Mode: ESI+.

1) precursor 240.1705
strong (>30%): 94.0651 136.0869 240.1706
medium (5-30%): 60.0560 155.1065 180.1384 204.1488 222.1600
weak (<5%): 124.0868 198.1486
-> The ion is C12H22N3O2+. (p = 0.97). tR 2.4 min.
Assigned peaks: 94.0651 = C6H8N+; 124.0868 = C6H10N3+; 136.0869 = C7H10N3+; 155.1065 = C9H15O2+ (C3H7N3 lost); 180.1384 = C11H18NO+ (CH4N2O lost); 198.1486 = C11H20NO2+ (CH2N2 lost); 204.1488 = C12H18N3+ (2 H2O lost); 222.1600 = C12H20N3O+ (H2O lost); 240.1706 = C12H22N3O2+ precursor

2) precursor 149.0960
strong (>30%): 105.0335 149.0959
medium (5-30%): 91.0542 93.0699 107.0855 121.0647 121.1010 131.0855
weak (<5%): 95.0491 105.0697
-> The ion is C10H13O+. (p = 1.00). tR 2.4 min.
Assigned peaks: 91.0542 = C7H7+ (C3H6O lost); 93.0699 = C7H9+ (C3H4O lost); 95.0491 = C6H7O+ (C4H6 lost); 105.0335 = C7H5O+ (C3H8 lost); 105.0697 = C8H9+ (C2H4O lost); 107.0855 = C8H11+ (C2H2O lost); 121.0647 = C8H9O+ (C2H4 lost); 121.1010 = C9H13+ (CO lost); 131.0855 = C10H11+ (H2O lost); 149.0959 = C10H13O+ precursor

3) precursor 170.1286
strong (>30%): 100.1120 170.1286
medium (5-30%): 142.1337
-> Ion C8H16N3O+, likely [M+H]+ of C8H15N3O; structure open. (p = 0.99). tR 2.4 min.
Assigned peaks: 100.1120 = C6H14N+ (C2H2N2O lost); 142.1337 = C7H16N3+ (CO lost); 170.1286 = C8H16N3O+ precursor
Structure candidates for C8H15N3O [M+H]+, most likely first: 2-amino-4-pentyl-1,4-dihydroimidazol-5-one, CCCCCC1N=C(N)NC1=O (49%); 2-amino-4-methyl-4-(2-methylpropyl)-1H-imidazol-5-one, CC(C)CC1(C)N=C(N)NC1=O (4%); something else (47%)

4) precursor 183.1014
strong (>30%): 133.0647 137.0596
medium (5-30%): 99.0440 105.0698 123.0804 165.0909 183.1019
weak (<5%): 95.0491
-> The ion is C10H15O3+. (p = 1.00). tR 2.4 min.
Assigned peaks: 99.0440 = C5H7O2+ (C5H8O lost); 105.0698 = C8H9+ (C2H6O3 lost); 123.0804 = C8H11O+ (C2H4O2 lost); 133.0647 = C9H9O+ (CH6O2 lost); 137.0596 = C8H9O2+ (C2H6O lost); 165.0909 = C10H13O2+ (H2O lost); 183.1019 = C10H15O3+ precursor

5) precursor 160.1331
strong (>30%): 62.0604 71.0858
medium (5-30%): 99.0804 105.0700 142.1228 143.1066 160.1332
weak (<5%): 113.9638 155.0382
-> The ion is C8H18NO2+. Likely class: Organonitrogen compounds. (p = 1.00). tR 2.5 min.
Assigned peaks: 62.0604 = C2H8NO+ (C6H10O lost); 71.0858 = C5H11+ (C3H7NO2 lost); 99.0804 = C6H11O+ (C2H7NO lost); 142.1228 = C8H16NO+ (H2O lost); 143.1066 = C8H15O2+ (NH3 lost); 160.1332 = C8H18NO2+ precursor

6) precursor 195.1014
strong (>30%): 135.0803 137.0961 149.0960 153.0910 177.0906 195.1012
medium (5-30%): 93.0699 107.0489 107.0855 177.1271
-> The ion is C11H15O3+. (p = 1.00). tR 2.5 min.
Assigned peaks: 93.0699 = C7H9+; 107.0489 = C7H7O+ (C4H8O2 lost); 107.0855 = C8H11+ (C3H4O3 lost); 135.0803 = C9H11O+ (C2H4O2 lost); 137.0961 = C9H13O+ (C2H2O2 lost); 149.0960 = C10H13O+ (CH2O2 lost); 153.0910 = C9H13O2+ (C2H2O lost); 177.0906 = C11H13O2+ (H2O lost); 195.1012 = C11H15O3+ precursor

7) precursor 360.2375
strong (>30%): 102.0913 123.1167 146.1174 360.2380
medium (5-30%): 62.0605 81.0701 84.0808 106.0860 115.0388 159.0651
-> Ion C18H34NO6+, likely [M+H]+ of C18H33NO6; structure open. (p = 0.99). tR 2.5 min.
Assigned peaks: 62.0605 = C2H8NO+; 81.0701 = C6H9+; 84.0808 = C5H10N+; 102.0913 = C5H12NO+; 106.0860 = C4H12NO2+; 115.0388 = C5H7O3+; 123.1167 = C9H15+; 146.1174 = C7H16NO2+; 159.0651 = C7H11O4+; 360.2380 = C18H34NO6+ precursor
Structure candidates for C18H33NO6 [M+H]+, most likely first: COC(=O)CCC(=O)OC1CC(C)(C)N(OCC(C)(C)O)C(C)(C)C1 (4%); CC(C)(O)CON1C(C)(C)CC(OC(=O)CCCC(=O)O)CC1(C)C (3%); CC1(C)CC(O)CC(C)(C)N1CCOCCOC(=O)CCCC(=O)O (in silico) (3%); something else (90%)

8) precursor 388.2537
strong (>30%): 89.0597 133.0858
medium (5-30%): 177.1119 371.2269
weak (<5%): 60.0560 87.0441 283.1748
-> C16H34O9, seen as [M+NH4]+; assigned to Octaethylene glycol, OCCOCCOCCOCCOCCOCCOCCOCCO. Likely class: Organooxygen compounds. (p = 0.90). tR 2.5 min.
Assigned peaks: 87.0441 = C4H7O2+; 89.0597 = C4H9O2+ (*CCOCCO); 133.0858 = C6H13O3+ (*CCOCCOCCO); 177.1119 = C8H17O4+ (*CCOCCOCCOCCO); 371.2269 = C16H35O9+ (NH3 lost)
Structure candidates for C16H34O9 [M+NH4]+, most likely first: Octaethylene glycol, OCCOCCOCCOCCOCCOCCOCCOCCO (90%); something else (10%)

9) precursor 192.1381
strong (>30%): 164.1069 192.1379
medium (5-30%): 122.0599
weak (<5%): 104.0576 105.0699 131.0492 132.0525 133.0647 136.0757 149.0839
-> Ion C12H18NO+, likely [M+H]+ of C12H17NO; structure open. (p = 0.80). tR 2.5 min.
Assigned peaks: 105.0699 = C8H9+ (C4H9NO lost); 122.0599 = C7H8NO+ (C5H10 lost); 133.0647 = C9H9O+ (C3H9N lost); 136.0757 = C8H10NO+ (C4H8 lost); 164.1069 = C10H14NO+ (C2H4 lost); 192.1379 = C12H18NO+ precursor

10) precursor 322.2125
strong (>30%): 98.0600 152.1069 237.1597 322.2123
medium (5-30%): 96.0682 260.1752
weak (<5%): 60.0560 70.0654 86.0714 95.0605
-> Ion C17H28N3O3+, likely [M+H]+ of C17H27N3O3; structure open. (p = 0.72). tR 2.5 min.
Assigned peaks: 70.0654 = C4H8N+; 95.0605 = C5H7N2+; 98.0600 = C5H8NO+; 152.1069 = C9H14NO+; 237.1597 = C13H21N2O2+ (C4H7NO lost); 260.1752 = C15H22N3O+ (C2H6O2 lost); 322.2123 = C17H28N3O3+ precursor

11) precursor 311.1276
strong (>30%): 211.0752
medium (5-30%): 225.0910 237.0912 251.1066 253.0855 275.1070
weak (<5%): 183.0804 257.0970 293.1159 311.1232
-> The ion is C19H19O4+. (p = 1.00). tR 2.5 min.
Assigned peaks: 183.0804 = C13H11O+; 211.0752 = C14H11O2+; 225.0910 = C15H13O2+ (C4H6O2 lost); 237.0912 = C16H13O2+ (C3H6O2 lost); 251.1066 = C17H15O2+ (C2H4O2 lost); 253.0855 = C16H13O3+ (C3H6O lost); 275.1070 = C19H15O2+ (2 H2O lost)

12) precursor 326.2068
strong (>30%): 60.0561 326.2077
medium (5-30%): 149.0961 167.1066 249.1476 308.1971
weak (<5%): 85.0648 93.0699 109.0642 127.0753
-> Tentative composition C16H28N3O4+. (p = 0.51). tR 2.5 min.
Assigned peaks: 85.0648 = C5H9O+; 109.0642 = C7H9O+; 127.0753 = C7H11O2+; 149.0961 = C10H13O+; 167.1066 = C10H15O2+; 249.1476 = C15H21O3+ (CH7N3O lost); 308.1971 = C16H26N3O3+ (H2O lost); 326.2077 = C16H28N3O4+ precursor

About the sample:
Source given for the study: environmental samples
MS platform: Q Exactive
Sample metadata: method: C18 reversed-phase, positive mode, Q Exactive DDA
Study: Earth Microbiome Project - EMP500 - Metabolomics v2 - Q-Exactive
